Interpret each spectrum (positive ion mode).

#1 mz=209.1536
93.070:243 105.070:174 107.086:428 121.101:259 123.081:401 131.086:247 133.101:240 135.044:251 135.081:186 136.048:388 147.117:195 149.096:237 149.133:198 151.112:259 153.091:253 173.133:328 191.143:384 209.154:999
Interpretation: Composition C13H21O2+; not identified further. Estimated probability 1.00. Observed at 464 s.
Peak formulas, by exact mass: 93.070 C7H9+ (C6H12O2 lost); 105.070 C8H9+ (C5H12O2 lost); 107.086 C8H11+ (C5H10O2 lost); 121.101 C9H13+ (C4H8O2 lost); 123.081 C8H11O+ (C5H10O lost); 131.086 C10H11+ (C3H10O2 lost); 133.101 C10H13+ (C3H8O2 lost); 135.081 C9H11O+ (C4H10O lost); 147.117 C11H15+ (C2H6O2 lost); 149.096 C10H13O+ (C3H8O lost); 149.133 C11H17+ (C2H4O2 lost); 151.112 C10H15O+ (C3H6O lost); 153.091 C9H13O2+ (C4H8 lost); 173.133 C13H17+ (2 H2O lost); 191.143 C13H19O+ (H2O lost); 209.154 C13H21O2+ (precursor)

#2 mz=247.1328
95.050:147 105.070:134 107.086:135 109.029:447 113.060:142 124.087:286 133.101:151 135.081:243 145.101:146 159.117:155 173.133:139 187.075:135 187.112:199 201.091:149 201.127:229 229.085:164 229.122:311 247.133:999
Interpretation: Composition C15H19O3+; not identified further. Estimated probability 1.00. Observed at 428 s.
Peak formulas, by exact mass: 95.050 C6H7O+ (C9H12O2 lost); 105.070 C8H9+ (C7H10O3 lost); 107.086 C8H11+ (C7H8O3 lost); 109.029 C6H5O2+ (C9H14O lost); 113.060 C6H9O2+ (C9H10O lost); 133.101 C10H13+ (C5H6O3 lost); 135.081 C9H11O+ (C6H8O2 lost); 145.101 C11H13+ (C4H6O3 lost); 159.117 C12H15+ (C3H4O3 lost); 173.133 C13H17+ (C2H2O3 lost); 187.075 C12H11O2+ (C3H8O lost); 187.112 C13H15O+ (C2H4O2 lost); 201.091 C13H13O2+ (C2H6O lost); 201.127 C14H17O+ (CH2O2 lost); 247.133 C15H19O3+ (precursor)

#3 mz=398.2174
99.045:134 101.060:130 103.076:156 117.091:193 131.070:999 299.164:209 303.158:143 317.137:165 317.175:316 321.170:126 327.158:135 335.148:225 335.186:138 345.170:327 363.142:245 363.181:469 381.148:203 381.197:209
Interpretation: Ion C20H32NO7+, likely [M+NH4]+ of C20H28O7; structure open. Estimated probability 0.96. Observed at 422 s.
Peak formulas, by exact mass: 99.045 C5H7O2+; 101.060 C5H9O2+; 103.076 C5H11O2+; 117.091 C6H13O2+; 131.070 C6H11O3+; 299.164 C19H23O3+ (CH9NO4 lost); 317.175 C19H25O4+ (CH7NO3 lost); 321.170 C18H25O5+ (C2H7NO2 lost); 335.186 C19H27O5+ (CH5NO2 lost); 345.170 C20H25O5+ (2 H2O + NH3 lost); 363.181 C20H27O6+ (H2O + NH3 lost)

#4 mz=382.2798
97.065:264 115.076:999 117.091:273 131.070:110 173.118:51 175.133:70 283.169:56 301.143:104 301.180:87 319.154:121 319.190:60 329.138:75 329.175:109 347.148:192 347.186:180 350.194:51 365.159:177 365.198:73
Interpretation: Ion C18H40NO7+, likely [M+NH4]+ of C18H36O7; structure open. Estimated probability 0.97. Observed at 414 s.
Peak formulas, by exact mass: 97.065 C6H9O+; 115.076 C6H11O2+; 117.091 C6H13O2+; 131.070 C6H11O3+; 173.118 C9H17O3+; 175.133 C9H19O3+

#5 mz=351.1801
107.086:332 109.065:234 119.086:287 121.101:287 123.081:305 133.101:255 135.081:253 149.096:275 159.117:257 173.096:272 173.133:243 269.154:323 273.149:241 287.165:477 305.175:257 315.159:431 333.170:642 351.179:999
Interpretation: Ion C19H27O6+, likely [M+H]+ of C19H26O6; structure open. Estimated probability 0.89. Observed at 435 s.
Peak formulas, by exact mass: 107.086 C8H11+; 109.065 C7H9O+; 119.086 C9H11+; 121.101 C9H13+; 123.081 C8H11O+; 133.101 C10H13+; 135.081 C9H11O+; 149.096 C10H13O+; 159.117 C12H15+ (C7H12O6 lost); 173.096 C12H13O+ (C7H14O5 lost); 173.133 C13H17+ (C6H10O6 lost); 269.154 C18H21O2+ (CH6O4 lost); 273.149 C17H21O3+ (C2H6O3 lost); 287.165 C18H23O3+ (CH2O2 + H2O lost); 305.175 C18H25O4+ (CH2O2 lost); 315.159 C19H23O4+ (2 H2O lost); 333.170 C19H25O5+ (H2O lost); 351.179 C19H27O6+ (precursor)

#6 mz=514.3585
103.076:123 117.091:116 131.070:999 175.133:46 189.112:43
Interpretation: Ion C24H52NO10+, likely [M+NH4]+ of C24H48O10; structure open. Likely class: Organooxygen compounds. Estimated probability 0.98. Observed at 482 s.
Peak formulas, by exact mass: 103.076 C5H11O2+; 117.091 C6H13O2+; 131.070 C6H11O3+; 175.133 C9H19O3+; 189.112 C9H17O4+
Candidates for C24H48O10 [M+NH4]+, with the chance of each: 13% CC(O)COC(C)COC(C)COC(C)COC(C)COC(C)COC(C)COC(C)C(=O)O (in silico); 10% CC(O)COC(C)COC(C)COC(C)COC(C)COC(C)COC(C)COCCC(=O)O; 4% CC(O)COC(C)COC(C)COC(C)C(=O)OC(C)COC(C)COC(C)COC(C)CO; 73% something else

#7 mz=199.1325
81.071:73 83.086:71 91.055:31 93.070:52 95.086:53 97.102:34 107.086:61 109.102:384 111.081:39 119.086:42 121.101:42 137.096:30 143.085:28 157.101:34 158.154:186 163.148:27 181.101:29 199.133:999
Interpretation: Composition C11H19O3+; not identified further. Estimated probability 0.99. Observed at 494 s.
Peak formulas, by exact mass: 81.071 C6H9+ (C5H10O3 lost); 83.086 C6H11+ (C5H8O3 lost); 91.055 C7H7+ (C4H12O3 lost); 93.070 C7H9+ (C4H10O3 lost); 95.086 C7H11+ (C4H8O3 lost); 97.102 C7H13+ (C4H6O3 lost); 107.086 C8H11+ (C3H8O3 lost); 109.102 C8H13+ (C3H6O3 lost); 111.081 C7H11O+ (C4H8O2 lost); 119.086 C9H11+ (C2H8O3 lost); 121.101 C9H13+ (C2H6O3 lost); 137.096 C9H13O+ (C2H6O2 lost); 199.133 C11H19O3+ (precursor)

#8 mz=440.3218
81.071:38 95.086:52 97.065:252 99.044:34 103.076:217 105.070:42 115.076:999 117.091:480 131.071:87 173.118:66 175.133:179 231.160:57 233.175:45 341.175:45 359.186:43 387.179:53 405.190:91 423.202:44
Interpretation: Ion C21H46NO8+, likely [M+NH4]+ of C21H42O8; structure open. Estimated probability 0.96. Observed at 457 s.
Peak formulas, by exact mass: 95.086 C7H11+; 97.065 C6H9O+; 103.076 C5H11O2+; 105.070 C8H9+; 115.076 C6H11O2+; 117.091 C6H13O2+; 131.071 C6H11O3+; 173.118 C9H17O3+; 175.133 C9H19O3+; 231.160 C12H23O4+; 233.175 C12H25O4+

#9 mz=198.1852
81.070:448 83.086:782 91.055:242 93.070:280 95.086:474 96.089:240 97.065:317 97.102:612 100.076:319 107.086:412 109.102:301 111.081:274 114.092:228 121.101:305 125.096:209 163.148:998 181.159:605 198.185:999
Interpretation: Composition C12H24NO+; not identified further. Estimated probability 1.00. Observed at 453 s.
Peak formulas, by exact mass: 81.070 C6H9+ (C6H15NO lost); 83.086 C6H11+ (C6H13NO lost); 91.055 C7H7+ (C5H17NO lost); 93.070 C7H9+ (C5H15NO lost); 95.086 C7H11+ (C5H13NO lost); 97.065 C6H9O+ (C6H15N lost); 97.102 C7H13+ (C5H11NO lost); 100.076 C5H10NO+ (C7H14 lost); 107.086 C8H11+ (C4H13NO lost); 109.102 C8H13+ (C4H11NO lost); 111.081 C7H11O+ (C5H13N lost); 114.092 C6H12NO+ (C6H12 lost); 121.101 C9H13+ (C3H11NO lost); 125.096 C8H13O+ (C4H11N lost); 163.148 C12H19+ (H2O + NH3 lost); 181.159 C12H21O+ (NH3 lost); 198.185 C12H24NO+ (precursor)

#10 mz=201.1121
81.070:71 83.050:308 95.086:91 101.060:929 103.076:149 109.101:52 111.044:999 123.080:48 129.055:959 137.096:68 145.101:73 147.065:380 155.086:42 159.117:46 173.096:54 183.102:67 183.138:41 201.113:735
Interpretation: Composition C10H17O4+; not identified further. Estimated probability 1.00. Observed at 419 s.
Peak formulas, by exact mass: 81.070 C6H9+ (C4H8O4 lost); 83.050 C5H7O+ (C5H10O3 lost); 95.086 C7H11+ (C3H6O4 lost); 101.060 C5H9O2+ (C5H8O2 lost); 103.076 C5H11O2+ (C5H6O2 lost); 109.101 C8H13+ (C2H4O4 lost); 111.044 C6H7O2+ (C4H10O2 lost); 123.080 C8H11O+ (C2H6O3 lost); 129.055 C6H9O3+ (C4H8O lost); 137.096 C9H13O+ (CH2O2 + H2O lost); 147.065 C6H11O4+ (C4H6 lost); 183.102 C10H15O3+ (H2O lost); 201.113 C10H17O4+ (precursor)

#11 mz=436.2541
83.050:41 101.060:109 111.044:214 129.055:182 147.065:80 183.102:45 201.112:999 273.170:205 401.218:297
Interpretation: Composition C20H38NO9+; not identified further. Likely class: Hydroxy acids and derivatives. Estimated probability 1.00. Observed at 472 s.
Peak formulas, by exact mass: 83.050 C5H7O+; 101.060 C5H9O2+; 111.044 C6H7O2+; 129.055 C6H9O3+; 147.065 C6H11O4+; 183.102 C10H15O3+; 201.112 C10H17O4+; 273.170 C14H25O5+ (C6H13NO4 lost); 401.218 C20H33O8+ (H2O + NH3 lost)

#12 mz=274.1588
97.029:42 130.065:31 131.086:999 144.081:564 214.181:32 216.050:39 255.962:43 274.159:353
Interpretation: Ion C20H20N+, likely [M+H]+ of C20H19N; structure open. Estimated probability 0.94. Observed at 440 s.
Peak formulas, by exact mass: 131.086 C10H11+ (C10H9N lost); 144.081 C10H10N+ (C10H10 lost); 274.159 C20H20N+ (precursor)

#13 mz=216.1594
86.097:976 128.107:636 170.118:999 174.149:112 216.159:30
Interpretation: Putatively Ethyl 3-(N-butylacetamido)propionate (C11H21NO3, [M+H]+): CCCCN(CCC(=O)OCC)C(C)=O. Observed at 446 s.
Peak formulas, by exact mass: 86.097 C5H12N+ (C6H10O3 lost); 128.107 C7H14NO+ (C4H8O2 lost); 170.118 C9H16NO2+ (C2H6O lost); 174.149 C9H20NO2+ (C2H2O lost); 216.159 C11H22NO3+ (precursor)

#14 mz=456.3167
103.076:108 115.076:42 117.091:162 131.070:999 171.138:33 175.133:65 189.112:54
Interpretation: Ion C21H46NO9+, likely [M+NH4]+ of C21H42O9; structure open. Estimated probability 0.96. Observed at 441 s.
Peak formulas, by exact mass: 103.076 C5H11O2+; 115.076 C6H11O2+; 117.091 C6H13O2+; 131.070 C6H11O3+; 175.133 C9H19O3+; 189.112 C9H17O4+
Candidates for C21H42O9 [M+NH4]+, with the chance of each: 19% CC(O)COC(C)COC(C)COC(C)COC(C)COC(C)COC(C)C(=O)O (in silico); 8% CC(O)COC(C)COC(C)COC(C)COC(C)COC(C)COCCC(=O)O; 73% something else

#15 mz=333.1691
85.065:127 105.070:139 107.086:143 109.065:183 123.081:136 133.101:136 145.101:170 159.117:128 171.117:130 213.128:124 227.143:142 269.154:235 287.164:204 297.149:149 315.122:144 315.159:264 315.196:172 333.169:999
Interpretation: Composition C19H25O5+; not identified further. Estimated probability 1.00. Observed at 427 s.
Peak formulas, by exact mass: 85.065 C5H9O+; 105.070 C8H9+; 107.086 C8H11+; 109.065 C7H9O+; 123.081 C8H11O+; 133.101 C10H13+; 145.101 C11H13+ (C8H12O5 lost); 159.117 C12H15+ (C7H10O5 lost); 171.117 C13H15+ (C6H10O5 lost); 213.128 C15H17O+ (C4H8O4 lost); 227.143 C16H19O+ (C3H6O4 lost); 269.154 C18H21O2+ (CH2O2 + H2O lost); 287.164 C18H23O3+ (CH2O2 lost); 297.149 C19H21O3+ (2 H2O lost); 315.159 C19H23O4+ (H2O lost); 333.169 C19H25O5+ (precursor)

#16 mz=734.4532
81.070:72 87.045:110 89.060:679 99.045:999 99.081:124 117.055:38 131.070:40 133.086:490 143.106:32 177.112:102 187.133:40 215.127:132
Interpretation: Ion C33H68NO16+, likely [M+NH4]+ of C33H64O16; structure open. Estimated probability 0.96. Observed at 429 s.
Peak formulas, by exact mass: 81.070 C6H9+; 87.045 C4H7O2+; 89.060 C4H9O2+; 99.045 C5H7O2+; 99.081 C6H11O+; 133.086 C6H13O3+; 177.112 C8H17O4+; 215.127 C11H19O4+

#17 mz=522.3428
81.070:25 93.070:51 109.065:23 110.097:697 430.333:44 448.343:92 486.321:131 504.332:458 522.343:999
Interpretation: Composition C29H48NO7+; not identified further. Estimated probability 1.00. Observed at 420 s.
Peak formulas, by exact mass: 93.070 C7H9+; 110.097 C7H12N+; 430.333 C27H44NO3+ (C2H4O4 lost); 448.343 C27H46NO4+ (C2H2O3 lost); 486.321 C29H44NO5+ (2 H2O lost); 504.332 C29H46NO6+ (H2O lost); 522.343 C29H48NO7+ (precursor)

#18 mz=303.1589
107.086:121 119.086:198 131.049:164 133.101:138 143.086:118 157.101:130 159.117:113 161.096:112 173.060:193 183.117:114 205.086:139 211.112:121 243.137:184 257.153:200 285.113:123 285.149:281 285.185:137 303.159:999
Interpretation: Composition C18H23O4+; not identified further. Estimated probability 0.98. Observed at 433 s.
Peak formulas, by exact mass: 107.086 C8H11+ (C10H12O4 lost); 119.086 C9H11+ (C9H12O4 lost); 131.049 C9H7O+ (C9H16O3 lost); 133.101 C10H13+ (C8H10O4 lost); 143.086 C11H11+ (C7H12O4 lost); 157.101 C12H13+ (C6H10O4 lost); 159.117 C12H15+ (C6H8O4 lost); 161.096 C11H13O+ (C7H10O3 lost); 173.060 C11H9O2+ (C7H14O2 lost); 183.117 C14H15+ (C4H8O4 lost); 205.086 C12H13O3+ (C6H10O lost); 211.112 C15H15O+ (C3H8O3 lost); 285.149 C18H21O3+ (H2O lost); 303.159 C18H23O4+ (precursor)

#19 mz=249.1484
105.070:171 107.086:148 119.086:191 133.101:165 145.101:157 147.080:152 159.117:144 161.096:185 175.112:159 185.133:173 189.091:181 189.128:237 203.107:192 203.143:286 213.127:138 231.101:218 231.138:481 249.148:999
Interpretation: [M+H]+ of C15H20O3. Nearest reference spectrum parthenolide, C=C1C(=O)OC2C1CCC(C)=CCCC1(C)OC21; the fit is partial, so an isomer is as likely. The isomer Terrecyclic Acid (C=C1C(=O)CC2C3CCC(C(=O)O)C12CC3(C)C) fits about as well. Observed at 452 s.
Peak formulas, by exact mass: 105.070 C8H9+ (C7H12O3 lost); 107.086 C8H11+ (C7H10O3 lost); 119.086 C9H11+ (C6H10O3 lost); 133.101 C10H13+ (C5H8O3 lost); 145.101 C11H13+ (C4H8O3 lost); 147.080 C10H11O+ (C5H10O2 lost); 159.117 C12H15+ (C3H6O3 lost); 161.096 C11H13O+ (C4H8O2 lost); 175.112 C12H15O+ (C3H6O2 lost); 185.133 C14H17+ (CH2O2 + H2O lost); 189.091 C12H13O2+ (C3H8O lost); 189.128 C13H17O+ (C2H4O2 lost); 203.107 C13H15O2+ (C2H6O lost); 203.143 C14H19O+ (CH2O2 lost); 213.127 C15H17O+ (2 H2O lost); 231.138 C15H19O2+ (H2O lost); 249.148 C15H21O3+ (precursor)

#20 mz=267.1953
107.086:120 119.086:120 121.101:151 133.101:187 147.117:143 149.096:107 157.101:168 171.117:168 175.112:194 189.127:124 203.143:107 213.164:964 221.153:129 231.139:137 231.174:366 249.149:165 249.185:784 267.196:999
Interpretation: Ion C16H27O3+, likely [M+H]+ of C16H26O3; structure open. Estimated probability 0.94. Observed at 469 s.
Peak formulas, by exact mass: 107.086 C8H11+ (C8H16O3 lost); 119.086 C9H11+ (C7H16O3 lost); 121.101 C9H13+ (C7H14O3 lost); 133.101 C10H13+ (C6H14O3 lost); 147.117 C11H15+ (C5H12O3 lost); 149.096 C10H13O+ (C6H14O2 lost); 171.117 C13H15+ (C3H12O3 lost); 189.127 C13H17O+ (C3H10O2 lost); 203.143 C14H19O+ (C2H8O2 lost); 213.164 C16H21+ (3 H2O lost); 231.174 C16H23O+ (2 H2O lost); 249.185 C16H25O2+ (H2O lost); 267.196 C16H27O3+ (precursor)

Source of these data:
Source given for the study: environmental samples
Acquired on: Q Exactive
Preparation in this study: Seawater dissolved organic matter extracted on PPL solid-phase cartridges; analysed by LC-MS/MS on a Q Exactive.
Extract: PPL solid phase extraction
Material: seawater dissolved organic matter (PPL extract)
Setting: coastal survey (SMART)
Study: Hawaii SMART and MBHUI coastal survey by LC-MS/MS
Tags: DOM, Hawaii, Non-targeted LC-MS/MS
